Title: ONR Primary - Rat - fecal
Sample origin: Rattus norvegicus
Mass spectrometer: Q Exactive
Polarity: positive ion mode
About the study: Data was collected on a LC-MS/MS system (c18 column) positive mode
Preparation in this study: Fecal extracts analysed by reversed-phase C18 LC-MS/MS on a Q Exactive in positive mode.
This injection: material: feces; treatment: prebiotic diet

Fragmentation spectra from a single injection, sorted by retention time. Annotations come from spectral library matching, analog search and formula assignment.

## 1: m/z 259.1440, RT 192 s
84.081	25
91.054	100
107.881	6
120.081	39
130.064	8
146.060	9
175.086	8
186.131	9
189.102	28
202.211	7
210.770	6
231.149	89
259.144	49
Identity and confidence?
Ion formula C15H19N2O2+; adduct and structure open. Likely class: Carboxylic acids and derivatives.
Peaks: 84.081 C5H10N+ | 91.054 C7H7+ | 120.081 C8H10N+ | 130.064 C9H8N+ | 146.060 C9H8NO+ | 189.102 C11H13N2O+ loss of C4H6O | 231.149 C14H19N2O+ loss of CO | 259.144 C15H19N2O2+ precursor
Ranked candidates for C15H18N2O2 [M+H]+: 3-benzyl-6-(2-methylpropylidene)piperazine-2,5-dione, CC(C)C=C1NC(=O)C(Cc2ccccc2)NC1=O (0.43) | O=C1NC(Cc2ccccc2)C(=O)N2CCCCC12 (0.03) | none of these (0.54)

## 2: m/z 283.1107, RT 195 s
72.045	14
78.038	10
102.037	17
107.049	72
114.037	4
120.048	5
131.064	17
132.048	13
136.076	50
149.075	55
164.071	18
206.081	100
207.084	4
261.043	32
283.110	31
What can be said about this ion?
C13H19N2O3S+; most likely C13H18N2O3S as [M+H]+. No structure assigned.
Peaks: 72.045 C3H6NO+ | 78.038 C2H8NS+ | 102.037 C4H8NS+ | 107.049 C7H7O+ | 114.037 C5H8NS+ | 120.048 C4H10NOS+ | 131.064 C5H11N2S+ | 132.048 C5H10NOS+ | 136.076 C8H10NO+ | 149.075 C5H13N2OS+ | 164.071 C9H10NO2+ | 206.081 C11H12NO3+ loss of C2H7NS | 283.110 C13H19N2O3S+ precursor
Ranked candidates for C13H18N2O3S [M+H]+: O=C(CCN=C(O)Cc1ccc(O)cc1)NCCS (in silico) (0.12) | none of these (0.88)

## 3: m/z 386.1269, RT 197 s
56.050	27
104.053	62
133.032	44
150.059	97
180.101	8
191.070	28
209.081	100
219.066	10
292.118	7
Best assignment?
C17H24NO7S+; most likely C17H23NO7S as [M+H]+. No structure assigned. Likely class: Carboxylic acids and derivatives.
Peaks: 56.050 C3H6N+ | 104.053 C4H10NS+ | 133.032 C5H9O2S+ | 150.059 C5H12NO2S+ | 191.070 C11H11O3+ | 209.081 C11H13O4+ | 219.066 C12H11O4+ | 292.118 C15H18NO5+ loss of C2H6O2S

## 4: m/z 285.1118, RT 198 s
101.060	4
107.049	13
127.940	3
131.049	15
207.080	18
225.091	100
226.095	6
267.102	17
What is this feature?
C17H17O4+; most likely C17H16O4 as [M+H]+. No structure assigned.
Peaks: 107.049 C7H7O+ | 131.049 C9H7O+ | 207.080 C15H11O+ loss of C2H6O3 | 225.091 C15H13O2+ loss of C2H4O2 | 267.102 C17H15O3+ loss of H2O

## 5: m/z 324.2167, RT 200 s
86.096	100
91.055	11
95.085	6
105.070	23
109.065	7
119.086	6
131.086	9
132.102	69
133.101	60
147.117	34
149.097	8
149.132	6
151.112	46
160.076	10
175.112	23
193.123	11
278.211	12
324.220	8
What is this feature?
[M+H]+ of C18H29NO4. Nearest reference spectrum JA-L-Ile, CCC=CCC1C(=O)CCC1CC(=O)NC(C(=O)O)C(C)CC; the fit is partial, so an isomer is as likely. Belongs to Carboxylic acids and derivatives.
Peaks: 86.096 C5H12N+ | 91.055 C7H7+ | 95.085 C7H11+ | 105.070 C8H9+ | 109.065 C7H9O+ | 119.086 C9H11+ | 131.086 C10H11+ | 132.102 C6H14NO2+ | 133.101 C10H13+ | 147.117 C11H15+ | 149.097 C10H13O+ | 151.112 C10H15O+ | 175.112 C12H15O+ | 193.123 C12H17O2+ | 278.211 C17H28NO2+ loss of CH2O2 | 324.220 C18H30NO4+ precursor

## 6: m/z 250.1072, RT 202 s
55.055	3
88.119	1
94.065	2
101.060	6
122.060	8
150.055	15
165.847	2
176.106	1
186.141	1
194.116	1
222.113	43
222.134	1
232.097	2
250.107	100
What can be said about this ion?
Ion formula C13H16NO4+; adduct and structure open.
Peaks: 55.055 C4H7+ | 94.065 C6H8N+ | 101.060 C5H9O2+ | 122.060 C7H8NO+ | 150.055 C8H8NO2+ | 222.113 C12H16NO3+ loss of CO | 232.097 C13H14NO3+ loss of H2O | 250.107 C13H16NO4+ precursor

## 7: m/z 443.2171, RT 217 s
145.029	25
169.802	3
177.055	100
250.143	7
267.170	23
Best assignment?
Ion formula C24H31N2O6+; adduct and structure open. Likely class: Cinnamic acids and derivatives.
Peaks: 145.029 C9H5O2+ | 177.055 C10H9O3+ | 250.143 C14H20NO3+ | 267.170 C14H23N2O3+

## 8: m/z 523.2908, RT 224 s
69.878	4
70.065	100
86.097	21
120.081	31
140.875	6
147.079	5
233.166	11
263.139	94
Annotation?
Ion formula C29H39N4O5+; adduct and structure open.
Peaks: 70.065 C4H8N+ | 86.097 C5H12N+ | 120.081 C8H10N+ | 233.166 C14H21N2O+ | 263.139 C14H19N2O3+

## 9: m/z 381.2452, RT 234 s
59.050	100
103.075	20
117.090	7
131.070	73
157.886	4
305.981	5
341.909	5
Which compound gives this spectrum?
C18H37O8+; most likely C18H36O8 as [M+H]+. No structure assigned. Likely class: Organooxygen compounds.
Peaks: 59.050 C3H7O+ | 103.075 C5H11O2+ | 117.090 C6H13O2+ | 131.070 C6H11O3+
Ranked candidates for C18H36O8 [M+H]+: CC(O)COC(C)COC(C)COC(C)COC(C)COC(C)C(=O)O (in silico) (0.18) | CC(O)COC(C)COC(C)COC(C)C(=O)OC(C)COC(C)CO (0.05) | CC(O)COC(C)COC(C)COC(C)COC(C)COCCC(=O)O (0.03) | none of these (0.74)

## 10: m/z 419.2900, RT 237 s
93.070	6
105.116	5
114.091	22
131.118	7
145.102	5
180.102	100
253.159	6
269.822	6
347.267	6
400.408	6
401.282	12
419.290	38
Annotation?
Ion formula C24H39N2O4+; adduct and structure open.
Peaks: 93.070 C7H9+ | 114.091 C6H12NO+ | 131.118 C6H15N2O+ | 145.102 C11H13+ | 180.102 C10H14NO2+ | 401.282 C24H37N2O3+ loss of H2O | 419.290 C24H39N2O4+ precursor

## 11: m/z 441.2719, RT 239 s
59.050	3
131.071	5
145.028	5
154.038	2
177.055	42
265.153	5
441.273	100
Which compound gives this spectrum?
Ion formula C24H38N2NaO4+; adduct and structure open. This ion alone may not settle the call.
Peaks: 59.050 C3H7O+ | 131.071 C6H11O3+ | 145.028 C9H5O2+ | 177.055 C10H9O3+ | 265.153 C12H22N2NaO3+ | 441.273 C24H38N2NaO4+ precursor

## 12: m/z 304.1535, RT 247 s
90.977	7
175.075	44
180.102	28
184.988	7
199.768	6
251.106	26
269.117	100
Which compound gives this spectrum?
Ion formula C17H22NO4+; adduct and structure open.
Peaks: 175.075 C11H11O2+ | 180.102 C10H14NO2+ | 251.106 C17H15O2+ loss of 2 H2O + NH3 | 269.117 C17H17O3+ loss of H2O + NH3
